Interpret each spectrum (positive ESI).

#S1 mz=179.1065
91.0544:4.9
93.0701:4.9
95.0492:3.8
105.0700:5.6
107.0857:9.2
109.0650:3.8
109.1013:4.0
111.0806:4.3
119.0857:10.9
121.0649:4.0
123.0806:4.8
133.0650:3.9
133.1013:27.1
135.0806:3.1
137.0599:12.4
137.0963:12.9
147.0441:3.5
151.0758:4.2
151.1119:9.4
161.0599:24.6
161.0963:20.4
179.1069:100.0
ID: Composition C11H15O2+; not identified further. tR 13.4 min.
Possible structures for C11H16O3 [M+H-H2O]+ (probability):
Loliolide, CC1(C)CC(O)CC2(C)OC(=O)C=C12, p=0.12
none of these, p=0.88
Fragment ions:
91.0544: C7H7+
93.0701: C7H9+
95.0492: C6H7O+
105.0700: C8H9+
107.0857: C8H11+
109.0650: C7H9O+
109.1013: C8H13+
111.0806: C7H11O+
119.0857: C9H11+
121.0649: C8H9O+
123.0806: C8H11O+
133.0650: C9H9O+
133.1013: C10H13+
135.0806: C9H11O+
137.0599: C8H9O2+
137.0963: C9H13O+
151.0758: C9H11O2+
151.1119: C10H15O+
161.0963: C11H13O+
179.1069: C11H15O2+ precursor

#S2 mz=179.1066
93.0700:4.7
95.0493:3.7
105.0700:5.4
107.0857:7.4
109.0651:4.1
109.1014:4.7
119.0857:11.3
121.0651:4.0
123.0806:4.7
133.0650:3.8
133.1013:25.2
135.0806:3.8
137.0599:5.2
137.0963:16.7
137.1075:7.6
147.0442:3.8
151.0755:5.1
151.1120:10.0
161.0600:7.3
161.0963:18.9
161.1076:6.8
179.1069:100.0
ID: Composition C11H15O2+; not identified further. tR 13.5 min.
Fragment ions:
93.0700: C7H9+
95.0493: C6H7O+
105.0700: C8H9+
107.0857: C8H11+
109.0651: C7H9O+
109.1014: C8H13+
119.0857: C9H11+
121.0651: C8H9O+
123.0806: C8H11O+
133.0650: C9H9O+
133.1013: C10H13+
135.0806: C9H11O+
137.0599: C8H9O2+
137.0963: C9H13O+
151.0755: C9H11O2+
151.1120: C10H15O+
161.0963: C11H13O+
179.1069: C11H15O2+ precursor

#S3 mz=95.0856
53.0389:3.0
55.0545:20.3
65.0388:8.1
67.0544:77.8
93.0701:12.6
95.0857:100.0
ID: Composition C7H11+; not identified further. tR 13.4 min.
Fragment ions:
55.0545: C4H7+
65.0388: C5H5+
67.0544: C5H7+
95.0857: C7H11+ precursor

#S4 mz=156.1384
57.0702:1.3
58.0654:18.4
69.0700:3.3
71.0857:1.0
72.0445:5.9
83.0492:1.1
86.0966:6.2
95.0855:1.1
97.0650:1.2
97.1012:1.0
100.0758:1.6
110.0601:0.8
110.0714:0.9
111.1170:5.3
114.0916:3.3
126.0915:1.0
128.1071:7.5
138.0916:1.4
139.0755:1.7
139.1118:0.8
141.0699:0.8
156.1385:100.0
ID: Composition C9H18NO+; not identified further. tR 13.1 min.
Fragment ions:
57.0702: C4H9+
58.0654: C3H8N+
69.0700: C5H9+
71.0857: C5H11+
72.0445: C3H6NO+
83.0492: C5H7O+
86.0966: C5H12N+
95.0855: C7H11+
97.0650: C6H9O+
97.1012: C7H13+
100.0758: C5H10NO+
111.1170: C8H15+
114.0916: C6H12NO+
126.0915: C7H12NO+
128.1071: C7H14NO+
139.1118: C9H15O+
156.1385: C9H18NO+ precursor

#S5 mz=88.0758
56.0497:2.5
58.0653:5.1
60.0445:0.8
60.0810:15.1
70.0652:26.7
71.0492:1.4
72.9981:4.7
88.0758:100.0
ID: C4H10NO+; most likely C4H9NO as [M+H]+. No structure assigned. tR 13.3 min.
Possible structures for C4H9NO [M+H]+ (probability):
2-methylazetidin-2-ol, CC1(O)CCN1, p=0.04
3-aminobut-3-en-2-ol, C=C(N)C(C)O, p=0.04
1-imino-2-methylpropan-2-ol, CC(C)(O)C=N, p=0.03
none of these, p=0.89
Fragment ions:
56.0497: C3H6N+
58.0653: C3H8N+
60.0810: C3H10N+
70.0652: C4H8N+
71.0492: C4H7O+
88.0758: C4H10NO+ precursor

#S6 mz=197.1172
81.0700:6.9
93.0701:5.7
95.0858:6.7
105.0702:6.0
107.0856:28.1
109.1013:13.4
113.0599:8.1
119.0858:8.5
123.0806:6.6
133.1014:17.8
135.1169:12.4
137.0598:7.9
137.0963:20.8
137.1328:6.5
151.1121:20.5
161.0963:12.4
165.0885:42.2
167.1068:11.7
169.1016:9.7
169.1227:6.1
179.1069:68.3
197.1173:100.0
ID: Composition C11H17O3+; not identified further. Class: Benzofurans. tR 13.2 min.
Fragment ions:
81.0700: C6H9+
93.0701: C7H9+
95.0858: C7H11+
105.0702: C8H9+
107.0856: C8H11+
109.1013: C8H13+
113.0599: C6H9O2+
119.0858: C9H11+
123.0806: C8H11O+
133.1014: C10H13+
135.1169: C10H15+
137.0598: C8H9O2+
137.0963: C9H13O+
151.1121: C10H15O+
161.0963: C11H13O+
167.1068: C10H15O2+
169.1227: C10H17O2+
179.1069: C11H15O2+
197.1173: C11H17O3+ precursor

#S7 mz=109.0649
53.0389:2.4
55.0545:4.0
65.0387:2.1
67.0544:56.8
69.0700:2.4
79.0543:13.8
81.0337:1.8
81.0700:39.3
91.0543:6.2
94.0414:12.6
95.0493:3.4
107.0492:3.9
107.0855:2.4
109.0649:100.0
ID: Composition C7H9O+; not identified further. tR 13.3 min.
Fragment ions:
53.0389: C4H5+
55.0545: C4H7+
67.0544: C5H7+
79.0543: C6H7+
81.0700: C6H9+
91.0543: C7H7+
94.0414: C6H6O+•
95.0493: C6H7O+
109.0649: C7H9O+ precursor

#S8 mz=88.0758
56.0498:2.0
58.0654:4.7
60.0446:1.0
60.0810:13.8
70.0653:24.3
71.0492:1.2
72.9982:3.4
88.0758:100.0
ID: C4H10NO+; most likely C4H9NO as [M+H]+. No structure assigned. tR 13.0 min.
Possible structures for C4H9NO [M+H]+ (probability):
2-methylazetidin-2-ol, CC1(O)CCN1, p=0.04
3-aminobut-3-en-2-ol, C=C(N)C(C)O, p=0.04
1-imino-2-methylpropan-2-ol, CC(C)(O)C=N, p=0.03
none of these, p=0.89
Fragment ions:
56.0498: C3H6N+
58.0654: C3H8N+
60.0446: C2H6NO+
60.0810: C3H10N+
70.0653: C4H8N+
71.0492: C4H7O+
88.0758: C4H10NO+ precursor

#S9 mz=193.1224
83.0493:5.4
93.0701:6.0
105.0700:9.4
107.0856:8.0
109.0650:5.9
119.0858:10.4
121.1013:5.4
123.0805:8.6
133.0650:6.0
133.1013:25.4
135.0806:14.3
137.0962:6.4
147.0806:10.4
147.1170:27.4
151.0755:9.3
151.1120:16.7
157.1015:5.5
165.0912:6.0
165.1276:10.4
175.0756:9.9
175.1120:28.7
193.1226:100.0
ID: Composition C12H17O2+; not identified further. tR 13.5 min.
Fragment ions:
83.0493: C5H7O+
93.0701: C7H9+
105.0700: C8H9+
107.0856: C8H11+
109.0650: C7H9O+
119.0858: C9H11+
121.1013: C9H13+
123.0805: C8H11O+
133.0650: C9H9O+
133.1013: C10H13+
135.0806: C9H11O+
137.0962: C9H13O+
147.0806: C10H11O+
147.1170: C11H15+
151.0755: C9H11O2+
151.1120: C10H15O+
157.1015: C12H13+
165.0912: C10H13O2+
165.1276: C11H17O+
175.1120: C12H15O+
193.1226: C12H17O2+ precursor

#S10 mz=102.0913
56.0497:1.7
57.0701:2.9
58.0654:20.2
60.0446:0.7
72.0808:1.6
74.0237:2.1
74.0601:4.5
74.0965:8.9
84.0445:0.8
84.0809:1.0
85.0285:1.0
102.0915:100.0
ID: Composition C5H12NO+; not identified further. tR 13.3 min.
Fragment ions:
56.0497: C3H6N+
57.0701: C4H9+
58.0654: C3H8N+
72.0808: C4H10N+
74.0601: C3H8NO+
74.0965: C4H12N+
84.0809: C5H10N+
102.0915: C5H12NO+ precursor

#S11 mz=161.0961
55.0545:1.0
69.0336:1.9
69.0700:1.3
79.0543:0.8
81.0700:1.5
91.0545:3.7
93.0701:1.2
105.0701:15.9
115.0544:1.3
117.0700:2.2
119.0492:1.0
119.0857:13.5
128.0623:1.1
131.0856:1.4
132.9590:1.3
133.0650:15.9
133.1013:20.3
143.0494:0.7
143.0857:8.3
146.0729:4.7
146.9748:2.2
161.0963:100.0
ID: Composition C11H13O+; not identified further. tR 13.5 min.
Fragment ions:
55.0545: C4H7+
69.0336: C4H5O+
69.0700: C5H9+
81.0700: C6H9+
91.0545: C7H7+
93.0701: C7H9+
105.0701: C8H9+
115.0544: C9H7+
117.0700: C9H9+
119.0492: C8H7O+
119.0857: C9H11+
131.0856: C10H11+
133.0650: C9H9O+
133.1013: C10H13+
143.0857: C11H11+
146.0729: C10H10O+•
161.0963: C11H13O+ precursor

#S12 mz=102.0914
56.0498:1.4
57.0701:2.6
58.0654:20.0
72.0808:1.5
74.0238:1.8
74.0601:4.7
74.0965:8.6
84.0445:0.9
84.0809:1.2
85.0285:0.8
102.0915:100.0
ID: Composition C5H12NO+; not identified further. tR 13.6 min.
Fragment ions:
56.0498: C3H6N+
57.0701: C4H9+
58.0654: C3H8N+
72.0808: C4H10N+
74.0601: C3H8NO+
74.0965: C4H12N+
84.0809: C5H10N+
102.0915: C5H12NO+ precursor

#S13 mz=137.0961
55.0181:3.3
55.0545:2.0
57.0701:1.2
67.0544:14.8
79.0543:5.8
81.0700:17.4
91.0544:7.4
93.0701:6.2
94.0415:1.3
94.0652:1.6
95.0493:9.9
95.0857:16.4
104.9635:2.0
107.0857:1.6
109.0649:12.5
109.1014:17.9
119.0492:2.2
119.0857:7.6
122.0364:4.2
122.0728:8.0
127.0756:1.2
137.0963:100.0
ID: Composition C9H13O+; not identified further. tR 13.0 min.
Fragment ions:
55.0181: C3H3O+
55.0545: C4H7+
57.0701: C4H9+
67.0544: C5H7+
79.0543: C6H7+
81.0700: C6H9+
91.0544: C7H7+
93.0701: C7H9+
95.0493: C6H7O+
95.0857: C7H11+
107.0857: C8H11+
109.0649: C7H9O+
109.1014: C8H13+
119.0857: C9H11+
122.0728: C8H10O+•
137.0963: C9H13O+ precursor

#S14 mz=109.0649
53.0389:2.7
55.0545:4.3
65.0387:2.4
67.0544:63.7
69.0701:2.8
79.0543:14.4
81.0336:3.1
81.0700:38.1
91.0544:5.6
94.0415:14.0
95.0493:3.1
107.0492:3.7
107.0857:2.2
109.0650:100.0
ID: Composition C7H9O+; not identified further. tR 13.5 min.
Fragment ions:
53.0389: C4H5+
55.0545: C4H7+
67.0544: C5H7+
79.0543: C6H7+
81.0336: C5H5O+
81.0700: C6H9+
91.0544: C7H7+
94.0415: C6H6O+•
95.0493: C6H7O+
109.0650: C7H9O+ precursor

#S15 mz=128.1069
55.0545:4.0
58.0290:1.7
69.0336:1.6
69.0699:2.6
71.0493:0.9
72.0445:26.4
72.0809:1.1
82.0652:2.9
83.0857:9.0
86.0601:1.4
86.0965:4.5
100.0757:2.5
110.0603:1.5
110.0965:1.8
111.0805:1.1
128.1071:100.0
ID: Composition C7H14NO+; not identified further. Class: Carboxylic acids and derivatives. tR 13.1 min.
Fragment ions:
55.0545: C4H7+
58.0290: C2H4NO+
69.0336: C4H5O+
69.0699: C5H9+
72.0445: C3H6NO+
72.0809: C4H10N+
82.0652: C5H8N+
83.0857: C6H11+
86.0601: C4H8NO+
86.0965: C5H12N+
100.0757: C5H10NO+
110.0965: C7H12N+
111.0805: C7H11O+
128.1071: C7H14NO+ precursor

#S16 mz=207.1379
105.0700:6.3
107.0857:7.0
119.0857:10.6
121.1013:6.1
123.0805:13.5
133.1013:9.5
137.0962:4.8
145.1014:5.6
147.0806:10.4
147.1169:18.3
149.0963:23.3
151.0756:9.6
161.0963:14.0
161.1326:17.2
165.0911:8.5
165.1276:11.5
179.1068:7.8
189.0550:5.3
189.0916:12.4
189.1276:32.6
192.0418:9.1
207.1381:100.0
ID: Composition C13H19O2+; not identified further. tR 13.4 min.
Fragment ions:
105.0700: C8H9+
107.0857: C8H11+
119.0857: C9H11+
121.1013: C9H13+
123.0805: C8H11O+
133.1013: C10H13+
137.0962: C9H13O+
145.1014: C11H13+
147.0806: C10H11O+
147.1169: C11H15+
149.0963: C10H13O+
151.0756: C9H11O2+
161.0963: C11H13O+
161.1326: C12H17+
165.0911: C10H13O2+
165.1276: C11H17O+
179.1068: C11H15O2+
189.1276: C13H17O+
207.1381: C13H19O2+ precursor

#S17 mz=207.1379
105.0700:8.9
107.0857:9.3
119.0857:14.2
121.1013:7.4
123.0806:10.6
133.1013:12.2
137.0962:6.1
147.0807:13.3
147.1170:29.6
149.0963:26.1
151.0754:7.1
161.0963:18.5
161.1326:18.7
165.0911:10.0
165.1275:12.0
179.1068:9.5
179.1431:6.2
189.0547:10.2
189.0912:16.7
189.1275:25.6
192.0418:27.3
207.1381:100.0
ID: Composition C13H19O2+; not identified further. tR 13.6 min.
Fragment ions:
105.0700: C8H9+
107.0857: C8H11+
119.0857: C9H11+
121.1013: C9H13+
123.0806: C8H11O+
133.1013: C10H13+
137.0962: C9H13O+
147.0807: C10H11O+
147.1170: C11H15+
149.0963: C10H13O+
151.0754: C9H11O2+
161.0963: C11H13O+
161.1326: C12H17+
165.0911: C10H13O2+
165.1275: C11H17O+
179.1068: C11H15O2+
179.1431: C12H19O+
189.1275: C13H17O+
207.1381: C13H19O2+ precursor

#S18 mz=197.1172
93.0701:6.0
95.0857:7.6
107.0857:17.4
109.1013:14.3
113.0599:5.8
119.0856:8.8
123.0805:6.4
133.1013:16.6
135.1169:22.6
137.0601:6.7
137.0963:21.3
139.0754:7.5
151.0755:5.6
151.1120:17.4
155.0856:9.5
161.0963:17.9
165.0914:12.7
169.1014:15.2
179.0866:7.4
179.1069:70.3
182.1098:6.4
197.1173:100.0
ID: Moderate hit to Loliolide, CC1(C)CC(O)CC2(C)OC(=O)C=C12; C11H16O3 as [M+H]+. The formula is firmer than the structure. Class: Organoheterocyclic compounds > Benzofurans. tR 13.6 min.
Fragment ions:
93.0701: C7H9+
95.0857: C7H11+
107.0857: C8H11+
109.1013: C8H13+
113.0599: C6H9O2+
119.0856: C9H11+
123.0805: C8H11O+
133.1013: C10H13+
135.1169: C10H15+
137.0601: C8H9O2+
137.0963: C9H13O+
151.0755: C9H11O2+
151.1120: C10H15O+
161.0963: C11H13O+
179.1069: C11H15O2+
197.1173: C11H17O3+ precursor

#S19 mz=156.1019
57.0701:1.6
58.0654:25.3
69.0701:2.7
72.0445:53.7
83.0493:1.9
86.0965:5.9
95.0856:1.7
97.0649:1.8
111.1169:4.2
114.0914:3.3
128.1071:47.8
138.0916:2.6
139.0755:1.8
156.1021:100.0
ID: Composition C8H14NO2+; not identified further. tR 13.1 min.
Fragment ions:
58.0654: C3H8N+
69.0701: C5H9+
72.0445: C3H6NO+
86.0965: C5H12N+
114.0914: C6H12NO+
128.1071: C7H14NO+
138.0916: C8H12NO+
156.1021: C8H14NO2+ precursor

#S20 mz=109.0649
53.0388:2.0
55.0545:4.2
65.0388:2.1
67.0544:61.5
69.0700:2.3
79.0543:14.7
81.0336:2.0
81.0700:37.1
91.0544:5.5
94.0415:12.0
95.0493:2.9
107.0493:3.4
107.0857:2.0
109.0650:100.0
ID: Composition C7H9O+; not identified further. tR 13.1 min.
Fragment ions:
55.0545: C4H7+
67.0544: C5H7+
79.0543: C6H7+
81.0700: C6H9+
91.0544: C7H7+
94.0415: C6H6O+•
95.0493: C6H7O+
109.0650: C7H9O+ precursor

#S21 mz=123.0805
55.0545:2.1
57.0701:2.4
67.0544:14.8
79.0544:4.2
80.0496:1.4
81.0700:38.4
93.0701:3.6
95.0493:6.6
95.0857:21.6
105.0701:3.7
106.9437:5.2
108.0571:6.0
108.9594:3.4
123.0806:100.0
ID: C8H11O+; most likely C8H10O as [M+H]+. No structure assigned. Class: Phenols. tR 13.5 min.
Possible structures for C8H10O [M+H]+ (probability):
3,4-Xylenol, Cc1ccc(O)cc1C, p=0.06
2-Methylbenzyl alcohol, Cc1ccccc1CO, p=0.04
2,4-dimethylphenol, Cc1ccc(O)c(C)c1, p=0.04
4-Ethylphenol, CCc1ccc(O)cc1, p=0.04
2,6-Xylenol, Cc1cccc(C)c1O, p=0.04
none of these, p=0.78
Fragment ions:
55.0545: C4H7+
57.0701: C4H9+
67.0544: C5H7+
79.0544: C6H7+
81.0700: C6H9+
93.0701: C7H9+
95.0493: C6H7O+
95.0857: C7H11+
105.0701: C8H9+
108.0571: C7H8O+•
123.0806: C8H11O+ precursor

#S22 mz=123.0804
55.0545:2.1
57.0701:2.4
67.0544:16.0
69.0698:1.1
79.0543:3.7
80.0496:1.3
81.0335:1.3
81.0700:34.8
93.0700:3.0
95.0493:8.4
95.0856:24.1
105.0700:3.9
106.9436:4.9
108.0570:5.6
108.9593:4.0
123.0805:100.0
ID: Composition C8H11O+; not identified further. tR 13.1 min.
Fragment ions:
55.0545: C4H7+
57.0701: C4H9+
67.0544: C5H7+
79.0543: C6H7+
81.0700: C6H9+
93.0700: C7H9+
95.0493: C6H7O+
95.0856: C7H11+
105.0700: C8H9+
108.0570: C7H8O+•
123.0805: C8H11O+ precursor

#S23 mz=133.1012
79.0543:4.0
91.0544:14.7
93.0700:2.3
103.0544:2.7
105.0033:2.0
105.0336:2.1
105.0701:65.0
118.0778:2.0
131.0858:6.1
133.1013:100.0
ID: Composition C10H13+; not identified further. tR 13.5 min.
Fragment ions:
79.0543: C6H7+
91.0544: C7H7+
103.0544: C8H7+
105.0701: C8H9+
133.1013: C10H13+ precursor

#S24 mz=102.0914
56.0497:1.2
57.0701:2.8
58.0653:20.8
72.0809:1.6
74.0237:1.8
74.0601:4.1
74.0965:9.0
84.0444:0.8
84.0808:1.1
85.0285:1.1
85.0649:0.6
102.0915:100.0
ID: Composition C5H12NO+; not identified further. tR 13.1 min.
Fragment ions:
56.0497: C3H6N+
57.0701: C4H9+
58.0653: C3H8N+
72.0809: C4H10N+
74.0601: C3H8NO+
74.0965: C4H12N+
84.0808: C5H10N+
102.0915: C5H12NO+ precursor

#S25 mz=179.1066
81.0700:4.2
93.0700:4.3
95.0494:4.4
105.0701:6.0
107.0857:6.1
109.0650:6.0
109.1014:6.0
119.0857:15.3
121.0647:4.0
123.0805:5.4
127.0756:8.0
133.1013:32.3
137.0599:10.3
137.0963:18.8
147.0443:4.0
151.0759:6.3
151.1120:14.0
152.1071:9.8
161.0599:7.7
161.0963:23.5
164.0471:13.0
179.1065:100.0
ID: Composition C11H15O2+; not identified further. tR 13.2 min.
Fragment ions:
81.0700: C6H9+
93.0700: C7H9+
95.0494: C6H7O+
105.0701: C8H9+
107.0857: C8H11+
109.0650: C7H9O+
109.1014: C8H13+
119.0857: C9H11+
121.0647: C8H9O+
123.0805: C8H11O+
127.0756: C7H11O2+
133.1013: C10H13+
137.0599: C8H9O2+
137.0963: C9H13O+
151.0759: C9H11O2+
151.1120: C10H15O+
161.0963: C11H13O+
179.1065: C11H15O2+ precursor

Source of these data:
Instrument: Q Exactive HF
Preparation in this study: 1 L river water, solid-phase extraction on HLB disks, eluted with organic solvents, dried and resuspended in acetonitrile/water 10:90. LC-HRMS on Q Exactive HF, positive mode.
Sample: extract: solid-phase extraction (HLB disk), acetonitrile/water 10:90; material: river surface water; method: LC-HRMS Q Exactive HF, positive mode; setting: river, Luxembourg monitoring
Title: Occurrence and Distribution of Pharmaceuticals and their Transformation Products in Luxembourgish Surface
